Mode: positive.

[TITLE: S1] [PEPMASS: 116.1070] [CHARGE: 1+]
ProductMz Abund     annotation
54.9801   46
74.0602   88        C3H8NO+ (C3H6 lost)
74.0967   999       C4H12N+ (C2H2O lost)
99.9262   47
116.1069  944       precursor
//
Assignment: The ion is C6H14NO+. Estimated probability 1.00. RT = 608 s

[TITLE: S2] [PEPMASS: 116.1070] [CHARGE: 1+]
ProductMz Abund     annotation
74.0601   78        C3H8NO+ (C3H6 lost)
74.0967   999       C4H12N+ (C2H2O lost)
100.0333  48
116.1069  932       precursor
//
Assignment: The ion is C6H14NO+. Class: Carboxylic acids and derivatives. Estimated probability 1.00. RT = 630 s

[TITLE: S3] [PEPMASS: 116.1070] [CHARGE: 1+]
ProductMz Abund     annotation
74.0602   72        C3H8NO+ (C3H6 lost)
74.0967   999       C4H12N+ (C2H2O lost)
116.1070  803       precursor
//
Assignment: The ion is C6H14NO+. Estimated probability 1.00. RT = 681 s

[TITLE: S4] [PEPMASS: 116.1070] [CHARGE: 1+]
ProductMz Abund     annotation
74.0601   56        C3H8NO+ (C3H6 lost)
74.0966   999       C4H12N+ (C2H2O lost)
88.0758   24
116.1069  662       precursor
//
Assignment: The ion is C6H14NO+. Estimated probability 1.00. RT = 704 s

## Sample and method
Source given for the study: environmental samples
Instrument: Q Exactive
Method: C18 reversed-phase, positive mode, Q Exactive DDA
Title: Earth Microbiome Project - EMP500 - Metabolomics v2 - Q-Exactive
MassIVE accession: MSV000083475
